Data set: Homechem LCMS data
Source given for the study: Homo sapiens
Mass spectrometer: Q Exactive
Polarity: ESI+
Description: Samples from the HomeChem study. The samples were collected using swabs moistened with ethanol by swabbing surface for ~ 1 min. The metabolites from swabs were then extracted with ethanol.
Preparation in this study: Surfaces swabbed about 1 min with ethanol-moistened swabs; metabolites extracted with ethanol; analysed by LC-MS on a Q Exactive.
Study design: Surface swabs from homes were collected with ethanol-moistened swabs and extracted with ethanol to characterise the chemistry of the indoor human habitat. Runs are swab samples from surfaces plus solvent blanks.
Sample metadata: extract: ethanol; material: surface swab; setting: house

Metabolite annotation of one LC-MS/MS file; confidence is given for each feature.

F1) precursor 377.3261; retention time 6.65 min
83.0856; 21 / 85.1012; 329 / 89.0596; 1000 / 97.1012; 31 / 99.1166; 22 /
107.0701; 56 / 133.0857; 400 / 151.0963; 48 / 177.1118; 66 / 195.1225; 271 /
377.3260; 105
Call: The ion is C21H45O5+. Class: Organooxygen compounds.
Fragment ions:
  85.1012 = C6H13+
  107.0701 = C4H11O3+
  151.0963 = C6H15O4+
  195.1225 = C8H19O5+
  377.3260 = precursor

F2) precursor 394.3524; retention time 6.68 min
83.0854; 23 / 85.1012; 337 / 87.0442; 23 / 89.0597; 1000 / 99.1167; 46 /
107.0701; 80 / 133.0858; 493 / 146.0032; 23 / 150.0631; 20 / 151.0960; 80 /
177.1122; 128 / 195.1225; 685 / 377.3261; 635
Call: Ion C21H48NO5+, likely [M+NH4]+ of C21H44O5; structure open. Class: Organooxygen compounds.
Fragment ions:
  85.1012 = C6H13+
  99.1167 = C7H15+
  107.0701 = C4H11O3+
  151.0960 = C6H15O4+
  195.1225 = C8H19O5+
  377.3261 = C21H45O5+
Chance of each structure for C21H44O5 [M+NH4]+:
  2-[2-[2-(2-tridecoxyethoxy)ethoxy]ethoxy]ethanol, CCCCCCCCCCCCCOCCOCCOCCOCCO 13%
  2-[2-[2-(2-tridecan-7-yloxyethoxy)ethoxy]ethoxy]ethanol, CCCCCCC(CCCCCC)OCCOCCOCCOCCO 6%
  CCCCCCCCCCCC(C)OCCOCCOCCOCCO (in silico) 4%
  none of these 77%

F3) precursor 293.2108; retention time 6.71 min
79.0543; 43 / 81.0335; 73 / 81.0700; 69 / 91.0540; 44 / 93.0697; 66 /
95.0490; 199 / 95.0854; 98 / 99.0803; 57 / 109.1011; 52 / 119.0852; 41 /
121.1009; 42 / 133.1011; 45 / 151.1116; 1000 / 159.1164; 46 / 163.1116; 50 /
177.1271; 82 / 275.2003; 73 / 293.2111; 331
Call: The ion is C18H29O3+.
Fragment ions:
  79.0543 = C6H7+
  81.0335 = C5H5O+
  81.0700 = C6H9+
  91.0540 = C7H7+
  93.0697 = C7H9+
  95.0490 = C6H7O+
  95.0854 = C7H11+
  99.0803 = C6H11O+
  109.1011 = C8H13+
  119.0852 = C9H11+
  121.1009 = C9H13+
  133.1011 = C10H13+
  151.1116 = C10H15O+
  159.1164 = C12H15+
  163.1116 = C11H15O+
  177.1271 = C12H17O+
  275.2003 = C18H27O2+
  293.2111 = precursor

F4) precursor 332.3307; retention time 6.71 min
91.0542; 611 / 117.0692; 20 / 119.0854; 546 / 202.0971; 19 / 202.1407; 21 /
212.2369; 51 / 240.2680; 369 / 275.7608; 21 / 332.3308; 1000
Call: Tentative composition C23H42N+.
Fragment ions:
  91.0542 = C7H7+
  119.0854 = C9H11+
  212.2369 = C14H30N+
  240.2680 = C16H34N+
  332.3308 = precursor

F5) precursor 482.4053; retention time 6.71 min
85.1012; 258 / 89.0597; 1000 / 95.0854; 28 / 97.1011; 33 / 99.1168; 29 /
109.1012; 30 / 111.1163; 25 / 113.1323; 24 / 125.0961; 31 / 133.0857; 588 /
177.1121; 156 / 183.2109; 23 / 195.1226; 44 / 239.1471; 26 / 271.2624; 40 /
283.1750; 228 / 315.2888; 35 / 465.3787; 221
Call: Ion C25H56NO7+, likely [M+NH4]+ of C25H52O7; structure open. Class: Organooxygen compounds.
Fragment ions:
  85.1012 = C6H13+
  195.1226 = C8H19O5+
  283.1750 = C12H27O7+
  465.3787 = C25H53O7+
Chance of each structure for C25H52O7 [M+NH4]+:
  CCCCCCCCCCCCCOCCOCCOCCOCCOCCOCCO 30%
  CC(C)CCCCCCCCCCOCCOCCOCCOCCOCCOCCO 9%
  none of these 61%

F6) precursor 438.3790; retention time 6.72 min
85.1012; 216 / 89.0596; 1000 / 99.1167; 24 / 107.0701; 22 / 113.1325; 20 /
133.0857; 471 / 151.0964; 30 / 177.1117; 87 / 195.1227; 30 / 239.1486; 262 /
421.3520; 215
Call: Ion C23H52NO6+, likely [M+NH4]+ of C23H48O6; structure open. Class: Organooxygen compounds.
Fragment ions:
  85.1012 = C6H13+
  239.1486 = C10H23O6+
  421.3520 = C23H49O6+
Chance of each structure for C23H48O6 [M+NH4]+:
  2-[2-[2-[2-(2-tridecoxyethoxy)ethoxy]ethoxy]ethoxy]ethanol, CCCCCCCCCCCCCOCCOCCOCCOCCOCCO 30%
  none of these 70%

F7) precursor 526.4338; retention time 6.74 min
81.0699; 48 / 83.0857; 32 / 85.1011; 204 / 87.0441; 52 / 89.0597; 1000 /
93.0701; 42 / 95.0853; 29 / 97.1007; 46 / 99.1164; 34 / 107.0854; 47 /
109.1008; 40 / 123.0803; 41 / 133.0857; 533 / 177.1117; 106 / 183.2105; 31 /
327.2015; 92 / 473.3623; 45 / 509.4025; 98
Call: Ion C27H60NO8+, likely [M+NH4]+ of C27H56O8; structure open. Class: Organooxygen compounds.
Fragment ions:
  81.0699 = C6H9+
  85.1011 = C6H13+
  87.0441 = C4H7O2+
  93.0701 = C7H9+
  97.1007 = C7H13+
  107.0854 = C8H11+
  109.1008 = C8H13+
  123.0803 = C8H11O+
  327.2015 = C14H31O8+
Chance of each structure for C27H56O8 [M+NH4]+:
  CCCCCCCCCCCCCOCCOCCOCCOCCOCCOCCOCCO 19%
  CCCCCCCCCCCC(C)OCCOCCOCCOCCOCCOCCOCCO (in silico) 10%
  none of these 71%

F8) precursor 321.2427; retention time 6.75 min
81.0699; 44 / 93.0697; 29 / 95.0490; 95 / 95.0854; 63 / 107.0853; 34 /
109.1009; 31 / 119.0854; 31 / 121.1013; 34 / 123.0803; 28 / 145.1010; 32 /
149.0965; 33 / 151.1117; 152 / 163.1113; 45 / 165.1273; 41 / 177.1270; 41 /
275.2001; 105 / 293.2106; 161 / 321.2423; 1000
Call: Ion C20H33O3+, likely [M+H]+ of C20H32O3; structure open.
Fragment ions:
  81.0699 = C6H9+
  93.0697 = C7H9+
  95.0490 = C6H7O+
  95.0854 = C7H11+
  107.0853 = C8H11+
  109.1009 = C8H13+
  119.0854 = C9H11+
  121.1013 = C9H13+
  123.0803 = C8H11O+
  145.1010 = C11H13+
  149.0965 = C10H13O+
  151.1117 = C10H15O+
  163.1113 = C11H15O+
  165.1273 = C11H17O+
  177.1270 = C12H17O+
  275.2001 = C18H27O2+
  293.2106 = C18H29O3+
  321.2423 = precursor

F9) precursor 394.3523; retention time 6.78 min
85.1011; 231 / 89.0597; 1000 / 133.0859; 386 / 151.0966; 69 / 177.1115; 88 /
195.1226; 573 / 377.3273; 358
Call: Ion C21H48NO5+, likely [M+NH4]+ of C21H44O5; structure open. Class: Organooxygen compounds.
Fragment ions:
  85.1011 = C6H13+
  151.0966 = C6H15O4+
  195.1226 = C8H19O5+
Chance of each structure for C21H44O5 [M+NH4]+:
  2-[2-[2-(2-tridecoxyethoxy)ethoxy]ethoxy]ethanol, CCCCCCCCCCCCCOCCOCCOCCOCCO 13%
  2-[2-[2-(2-tridecan-7-yloxyethoxy)ethoxy]ethoxy]ethanol, CCCCCCC(CCCCCC)OCCOCCOCCOCCO 6%
  CCCCCCCCCCCC(C)OCCOCCOCCOCCO (in silico) 4%
  none of these 77%

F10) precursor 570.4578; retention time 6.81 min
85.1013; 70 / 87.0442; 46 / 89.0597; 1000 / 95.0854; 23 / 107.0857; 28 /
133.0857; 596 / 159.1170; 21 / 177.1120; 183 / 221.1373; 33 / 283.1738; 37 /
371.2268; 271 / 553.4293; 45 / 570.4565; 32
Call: Ion C29H64NO9+, likely [M+NH4]+ of C29H60O9; structure open. Class: Organooxygen compounds.
Fragment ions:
  85.1013 = C6H13+
  87.0442 = C4H7O2+
  89.0597 = C4H9O2+
  133.0857 = C6H13O3+
  177.1120 = C8H17O4+
  371.2268 = C16H35O9+
  553.4293 = C29H61O9+
  570.4565 = precursor
Chance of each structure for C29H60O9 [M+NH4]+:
  CCCCCCCCCCCC(C)OCCOCCOCCOCCOCCOCCOCCOCCO 26%
  CCCCCCCCCCCCCOCCOCCOCCOCCOCCOCCOCCOCCO 14%
  CCCCCCCCCCC(CC)OCCOCCOCCOCCOCCOCCOCCOCCO (in silico) 4%
  CCCCCCC(CCCCCC)OCCOCCOCCOCCOCCOCCOCCOCCO (in silico) 3%
  none of these 53%

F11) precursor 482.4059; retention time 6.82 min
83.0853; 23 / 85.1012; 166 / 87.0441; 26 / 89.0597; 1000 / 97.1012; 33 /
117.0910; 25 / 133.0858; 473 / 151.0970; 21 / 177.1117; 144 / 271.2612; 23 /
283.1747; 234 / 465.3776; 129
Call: Ion C25H56NO7+, likely [M+NH4]+ of C25H52O7; structure open. Class: Organooxygen compounds.
Fragment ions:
  85.1012 = C6H13+
  283.1747 = C12H27O7+
  465.3776 = C25H53O7+
Chance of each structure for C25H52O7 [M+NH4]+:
  CCCCCCCCCCCCCOCCOCCOCCOCCOCCOCCO 30%
  CC(C)CCCCCCCCCCOCCOCCOCCOCCOCCOCCO 9%
  none of these 61%

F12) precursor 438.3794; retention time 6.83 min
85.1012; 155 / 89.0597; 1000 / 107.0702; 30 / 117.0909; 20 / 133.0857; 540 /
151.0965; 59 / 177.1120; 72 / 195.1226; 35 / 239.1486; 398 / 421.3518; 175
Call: Ion C23H52NO6+, likely [M+NH4]+ of C23H48O6; structure open. Class: Organooxygen compounds.
Fragment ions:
  85.1012 = C6H13+
  151.0965 = C6H15O4+
  239.1486 = C10H23O6+
  421.3518 = C23H49O6+
Chance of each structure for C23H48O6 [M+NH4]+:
  2-[2-[2-[2-(2-tridecoxyethoxy)ethoxy]ethoxy]ethoxy]ethanol, CCCCCCCCCCCCCOCCOCCOCCOCCOCCO 30%
  none of these 70%

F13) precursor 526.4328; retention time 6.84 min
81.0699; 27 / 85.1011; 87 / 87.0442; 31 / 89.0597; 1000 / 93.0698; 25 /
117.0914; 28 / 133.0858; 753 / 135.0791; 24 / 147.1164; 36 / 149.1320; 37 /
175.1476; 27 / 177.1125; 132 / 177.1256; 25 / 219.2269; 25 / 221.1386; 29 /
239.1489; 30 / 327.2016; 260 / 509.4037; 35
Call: Ion C27H60NO8+, likely [M+NH4]+ of C27H56O8; structure open. Class: Organooxygen compounds.
Fragment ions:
  85.1011 = C6H13+
  327.2016 = C14H31O8+
Chance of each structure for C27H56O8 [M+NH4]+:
  CCCCCCCCCCCCCOCCOCCOCCOCCOCCOCCOCCO 19%
  CCCCCCCCCCCC(C)OCCOCCOCCOCCOCCOCCOCCO (in silico) 10%
  none of these 71%

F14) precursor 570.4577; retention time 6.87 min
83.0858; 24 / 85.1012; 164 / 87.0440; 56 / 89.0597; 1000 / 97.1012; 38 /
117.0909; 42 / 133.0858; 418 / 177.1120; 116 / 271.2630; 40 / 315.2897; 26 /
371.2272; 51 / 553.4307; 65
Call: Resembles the [M+NH4]+ spectrum of Polidocanol (CCCCCCCCCCCCOCCOCCOCCOCCOCCOCCOCCOCCOCCO, m/z 600.4681); the precursor differs by -CH2O. 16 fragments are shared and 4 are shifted. Ion C29H64NO9+, neutral C29H60O9. The scaffold is a hypothesis.
Fragment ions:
  83.0858 = C6H11+
  85.1012 = C6H13+
  87.0440 = C4H7O2+
  89.0597 = C4H9O2+
  97.1012 = C7H13+
  117.0909 = C6H13O2+
  133.0858 = C6H13O3+
  177.1120 = C8H17O4+
  271.2630 = C17H35O2+
  371.2272 = C16H35O9+
  553.4307 = C29H61O9+

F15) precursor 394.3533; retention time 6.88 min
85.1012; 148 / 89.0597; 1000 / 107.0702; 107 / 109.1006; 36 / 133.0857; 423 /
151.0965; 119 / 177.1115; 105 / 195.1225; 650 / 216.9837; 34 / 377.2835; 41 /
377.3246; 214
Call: Ion C21H48NO5+, likely [M+NH4]+ of C21H44O5; structure open. Class: Organooxygen compounds.
Fragment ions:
  85.1012 = C6H13+
  107.0702 = C4H11O3+
  151.0965 = C6H15O4+
  195.1225 = C8H19O5+
  377.3246 = C21H45O5+
Chance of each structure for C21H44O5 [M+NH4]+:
  2-[2-[2-(2-tridecoxyethoxy)ethoxy]ethoxy]ethanol, CCCCCCCCCCCCCOCCOCCOCCOCCO 13%
  2-[2-[2-(2-tridecan-7-yloxyethoxy)ethoxy]ethoxy]ethanol, CCCCCCC(CCCCCC)OCCOCCOCCOCCO 6%
  CCCCCCCCCCCC(C)OCCOCCOCCOCCO (in silico) 4%
  none of these 77%

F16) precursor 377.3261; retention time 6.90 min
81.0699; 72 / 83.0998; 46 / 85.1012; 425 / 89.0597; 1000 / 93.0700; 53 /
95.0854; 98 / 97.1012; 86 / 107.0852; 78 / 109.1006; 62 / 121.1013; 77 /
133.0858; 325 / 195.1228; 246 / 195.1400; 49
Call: The ion is C21H45O5+. Class: Organooxygen compounds.
Fragment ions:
  81.0699 = C6H9+
  85.1012 = C6H13+
  93.0700 = C7H9+
  95.0854 = C7H11+
  97.1012 = C7H13+
  107.0852 = C8H11+
  109.1006 = C8H13+
  121.1013 = C9H13+
  195.1228 = C8H19O5+

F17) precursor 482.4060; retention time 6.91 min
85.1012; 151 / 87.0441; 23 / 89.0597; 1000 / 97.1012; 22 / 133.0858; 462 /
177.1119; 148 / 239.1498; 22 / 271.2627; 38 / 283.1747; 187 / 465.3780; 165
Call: Ion C25H56NO7+, likely [M+NH4]+ of C25H52O7; structure open. Class: Organooxygen compounds.
Fragment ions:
  85.1012 = C6H13+
  283.1747 = C12H27O7+
  465.3780 = C25H53O7+
Chance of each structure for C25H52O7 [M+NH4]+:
  CCCCCCCCCCCCCOCCOCCOCCOCCOCCOCCO 30%
  CC(C)CCCCCCCCCCOCCOCCOCCOCCOCCOCCO 9%
  none of these 61%

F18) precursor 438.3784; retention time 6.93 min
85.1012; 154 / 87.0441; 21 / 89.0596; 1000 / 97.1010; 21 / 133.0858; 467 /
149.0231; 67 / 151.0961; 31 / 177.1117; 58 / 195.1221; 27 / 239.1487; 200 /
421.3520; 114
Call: Ion C23H52NO6+, likely [M+NH4]+ of C23H48O6; structure open. Class: Organooxygen compounds.
Fragment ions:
  85.1012 = C6H13+
  239.1487 = C10H23O6+
  421.3520 = C23H49O6+
Chance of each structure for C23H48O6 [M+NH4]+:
  2-[2-[2-[2-(2-tridecoxyethoxy)ethoxy]ethoxy]ethoxy]ethanol, CCCCCCCCCCCCCOCCOCCOCCOCCOCCO 30%
  none of these 70%

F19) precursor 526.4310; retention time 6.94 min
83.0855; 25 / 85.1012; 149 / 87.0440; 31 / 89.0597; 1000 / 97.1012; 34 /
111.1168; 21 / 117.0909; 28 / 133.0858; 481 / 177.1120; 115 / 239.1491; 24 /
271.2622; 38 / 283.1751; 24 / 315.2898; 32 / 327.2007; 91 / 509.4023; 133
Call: Ion C27H60NO8+, likely [M+NH4]+ of C27H56O8; structure open. Class: Organooxygen compounds.
Fragment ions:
  85.1012 = C6H13+
  327.2007 = C14H31O8+
Chance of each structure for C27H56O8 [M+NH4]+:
  CCCCCCCCCCCCCOCCOCCOCCOCCOCCOCCOCCO 19%
  CCCCCCCCCCCC(C)OCCOCCOCCOCCOCCOCCOCCO (in silico) 10%
  none of these 71%

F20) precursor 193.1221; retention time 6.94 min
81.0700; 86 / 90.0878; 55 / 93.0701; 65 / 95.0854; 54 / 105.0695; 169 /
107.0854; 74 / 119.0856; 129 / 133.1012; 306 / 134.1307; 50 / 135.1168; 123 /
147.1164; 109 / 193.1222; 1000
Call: The ion is C12H17O2+.
Fragment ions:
  81.0700 = C6H9+
  93.0701 = C7H9+
  95.0854 = C7H11+
  105.0695 = C8H9+
  107.0854 = C8H11+
  119.0856 = C9H11+
  133.1012 = C10H13+
  135.1168 = C10H15+
  147.1164 = C11H15+
  193.1222 = precursor

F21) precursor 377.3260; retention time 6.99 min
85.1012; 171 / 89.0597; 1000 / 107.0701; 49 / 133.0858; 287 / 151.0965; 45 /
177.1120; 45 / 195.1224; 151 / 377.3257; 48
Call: The ion is C21H45O5+. Class: Organooxygen compounds.
Fragment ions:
  85.1012 = C6H13+
  107.0701 = C4H11O3+
  151.0965 = C6H15O4+
  195.1224 = C8H19O5+
  377.3257 = precursor

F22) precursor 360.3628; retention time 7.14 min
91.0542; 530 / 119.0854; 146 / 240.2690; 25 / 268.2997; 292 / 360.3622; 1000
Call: Cetalkonium, CCCCCCCCCCCCCCCC[N+](C)(C)Cc1ccccc1 or a close isomer (C25H46N, [M]+). Class: Benzene and substituted derivatives.
Fragment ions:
  91.0542 = C7H7+
  119.0854 = C9H11+
  240.2690 = C16H34N+
  268.2997 = C18H38N+
  360.3622 = precursor
Chance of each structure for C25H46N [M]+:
  Cetalkonium, CCCCCCCCCCCCCCCC[N+](C)(C)Cc1ccccc1 97%
  none of these 3%

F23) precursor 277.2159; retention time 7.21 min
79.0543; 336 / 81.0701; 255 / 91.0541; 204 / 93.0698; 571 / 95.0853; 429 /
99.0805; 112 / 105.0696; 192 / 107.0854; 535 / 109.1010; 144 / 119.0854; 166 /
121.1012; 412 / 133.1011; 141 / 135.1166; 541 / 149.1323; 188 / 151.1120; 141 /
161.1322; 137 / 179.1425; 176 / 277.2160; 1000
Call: The ion is C18H29O2+.
Fragment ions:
  79.0543 = C6H7+
  81.0701 = C6H9+
  91.0541 = C7H7+
  93.0698 = C7H9+
  95.0853 = C7H11+
  99.0805 = C6H11O+
  105.0696 = C8H9+
  107.0854 = C8H11+
  109.1010 = C8H13+
  119.0854 = C9H11+
  121.1012 = C9H13+
  133.1011 = C10H13+
  135.1166 = C10H15+
  149.1323 = C11H17+
  151.1120 = C10H15O+
  161.1322 = C12H17+
  179.1425 = C12H19O+
  277.2160 = precursor

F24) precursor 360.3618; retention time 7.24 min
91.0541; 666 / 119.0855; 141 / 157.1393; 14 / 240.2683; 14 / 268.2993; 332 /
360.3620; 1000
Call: Cetalkonium, CCCCCCCCCCCCCCCC[N+](C)(C)Cc1ccccc1 or a close isomer (C25H46N, [M]+). Class: Benzene and substituted derivatives.
Fragment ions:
  91.0541 = C7H7+
  119.0855 = C9H11+
  268.2993 = C18H38N+
  360.3620 = precursor
Chance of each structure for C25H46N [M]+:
  Cetalkonium, CCCCCCCCCCCCCCCC[N+](C)(C)Cc1ccccc1 97%
  none of these 3%

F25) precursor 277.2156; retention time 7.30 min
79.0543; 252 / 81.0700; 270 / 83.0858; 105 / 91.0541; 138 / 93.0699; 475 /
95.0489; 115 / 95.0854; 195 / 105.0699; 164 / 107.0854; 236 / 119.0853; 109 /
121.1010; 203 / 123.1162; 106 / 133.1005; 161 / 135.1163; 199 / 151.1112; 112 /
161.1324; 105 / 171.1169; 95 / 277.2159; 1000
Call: The ion is C18H29O2+.
Fragment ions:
  79.0543 = C6H7+
  81.0700 = C6H9+
  83.0858 = C6H11+
  91.0541 = C7H7+
  93.0699 = C7H9+
  95.0489 = C6H7O+
  95.0854 = C7H11+
  105.0699 = C8H9+
  107.0854 = C8H11+
  119.0853 = C9H11+
  121.1010 = C9H13+
  123.1162 = C9H15+
  133.1005 = C10H13+
  135.1163 = C10H15+
  151.1112 = C10H15O+
  161.1324 = C12H17+
  277.2159 = precursor

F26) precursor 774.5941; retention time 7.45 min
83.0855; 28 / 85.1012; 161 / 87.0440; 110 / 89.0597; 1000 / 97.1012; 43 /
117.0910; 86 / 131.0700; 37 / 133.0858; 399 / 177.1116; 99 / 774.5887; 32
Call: Ion C39H84NO13+, likely [M+NH4]+ of C39H80O13; structure open. Class: Organooxygen compounds.
Fragment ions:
  85.1012 = C6H13+
  87.0440 = C4H7O2+
  89.0597 = C4H9O2+
  97.1012 = C7H13+
  117.0910 = C6H13O2+
  133.0858 = C6H13O3+
  177.1116 = C8H17O4+
  774.5887 = precursor
Chance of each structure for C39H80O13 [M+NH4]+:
  CCCCCCCCCCCCCCCOCCOCCOCCOCCOCCOCCOCCOCCOCCOCCOCCOCCO 49%
  none of these 51%

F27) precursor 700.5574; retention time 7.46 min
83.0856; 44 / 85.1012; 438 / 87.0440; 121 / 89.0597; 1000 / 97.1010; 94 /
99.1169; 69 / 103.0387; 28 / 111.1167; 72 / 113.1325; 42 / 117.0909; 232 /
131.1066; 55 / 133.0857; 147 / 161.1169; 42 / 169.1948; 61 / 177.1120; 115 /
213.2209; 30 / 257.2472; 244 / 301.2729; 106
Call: Ion C36H78NO11+, likely [M+NH4]+ of C36H74O11; structure open. Class: Organooxygen compounds.
Fragment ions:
  83.0856 = C6H11+
  85.1012 = C6H13+
  87.0440 = C4H7O2+
  89.0597 = C4H9O2+
  97.1010 = C7H13+
  99.1169 = C7H15+
  111.1167 = C8H15+
  113.1325 = C8H17+
  117.0909 = C6H13O2+
  131.1066 = C7H15O2+
  133.0857 = C6H13O3+
  161.1169 = C8H17O3+
  169.1948 = C12H25+
  177.1120 = C8H17O4+
  257.2472 = C16H33O2+
  301.2729 = C18H37O3+
Chance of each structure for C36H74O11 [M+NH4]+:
  CCCCCCCCCCCCCCCCOCCOCCOCCOCCOCCOCCOCCOCCOCCOCCO 50%
  none of these 50%

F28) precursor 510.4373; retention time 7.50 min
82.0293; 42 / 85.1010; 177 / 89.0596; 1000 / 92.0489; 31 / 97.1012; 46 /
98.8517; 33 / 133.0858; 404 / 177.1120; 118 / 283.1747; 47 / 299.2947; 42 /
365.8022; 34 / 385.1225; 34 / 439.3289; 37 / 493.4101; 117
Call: Ion C27H60NO7+, likely [M+NH4]+ of C27H56O7; structure open. Class: Organooxygen compounds.
Fragment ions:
  85.1010 = C6H13+
  97.1012 = C7H13+
  283.1747 = C12H27O7+
  493.4101 = C27H57O7+
Chance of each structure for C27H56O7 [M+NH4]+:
  CCCCCCCCCCCCCCCOCCOCCOCCOCCOCCOCCO 50%
  none of these 50%

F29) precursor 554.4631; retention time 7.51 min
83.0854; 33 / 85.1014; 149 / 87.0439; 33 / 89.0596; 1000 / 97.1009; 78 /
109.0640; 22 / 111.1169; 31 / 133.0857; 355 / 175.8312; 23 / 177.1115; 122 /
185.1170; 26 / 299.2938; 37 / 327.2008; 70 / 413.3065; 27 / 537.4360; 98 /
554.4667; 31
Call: Ion C29H64NO8+, likely [M+NH4]+ of C29H60O8; structure open. Class: Organooxygen compounds.
Fragment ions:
  85.1014 = C6H13+
  97.1009 = C7H13+
  327.2008 = C14H31O8+
  537.4360 = C29H61O8+
  554.4667 = precursor
Chance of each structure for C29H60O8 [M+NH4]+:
  CCCCCCCCCCCCCCCOCCOCCOCCOCCOCCOCCOCCO 48%
  none of these 52%

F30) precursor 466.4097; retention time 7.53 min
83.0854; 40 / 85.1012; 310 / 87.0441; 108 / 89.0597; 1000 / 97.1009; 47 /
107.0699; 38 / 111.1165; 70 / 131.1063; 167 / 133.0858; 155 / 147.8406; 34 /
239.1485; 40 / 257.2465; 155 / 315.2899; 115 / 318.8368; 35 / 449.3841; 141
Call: Ion C25H56NO6+, likely [M+NH4]+ of C25H52O6; structure open. Class: Organooxygen compounds.
Fragment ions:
  85.1012 = C6H13+
  87.0441 = C4H7O2+
  97.1009 = C7H13+
  111.1165 = C8H15+
  131.1063 = C7H15O2+
  239.1485 = C10H23O6+
  449.3841 = C25H53O6+
Chance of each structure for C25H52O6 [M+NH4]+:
  CCCCCCCCCCCCOCCOCCOCC(C)OCC(C)OCC(C)O (in silico) 11%
  CCCCCCCCCCCCOCC(C)OCC(C)OCC(C)OCCOCCO 6%
  none of these 83%

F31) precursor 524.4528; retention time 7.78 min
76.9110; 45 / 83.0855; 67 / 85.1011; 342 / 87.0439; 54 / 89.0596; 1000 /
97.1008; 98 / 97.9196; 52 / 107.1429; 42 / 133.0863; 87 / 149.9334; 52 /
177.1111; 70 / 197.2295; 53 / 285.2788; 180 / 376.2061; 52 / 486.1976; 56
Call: Ion C28H62NO7+, likely [M+NH4]+ of C28H58O7; structure open. Class: Organooxygen compounds.
Fragment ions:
  83.0855 = C6H11+
  85.1011 = C6H13+
  87.0439 = C4H7O2+
  97.1008 = C7H13+
  285.2788 = C18H37O2+

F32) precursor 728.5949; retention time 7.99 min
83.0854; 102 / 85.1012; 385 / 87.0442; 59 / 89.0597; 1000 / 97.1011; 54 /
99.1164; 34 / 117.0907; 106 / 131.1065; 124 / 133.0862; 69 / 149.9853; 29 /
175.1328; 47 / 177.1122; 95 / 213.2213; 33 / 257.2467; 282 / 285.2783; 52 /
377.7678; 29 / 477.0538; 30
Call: The ion is best explained as C42H83NO6P+.
Fragment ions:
  83.0854 = C6H11+
  85.1012 = C6H13+
  87.0442 = C4H7O2+
  97.1011 = C7H13+
  117.0907 = C6H13O2+
  131.1065 = C7H15O2+
  175.1328 = C9H19O3+
  257.2467 = C16H33O2+
  285.2783 = C18H37O2+
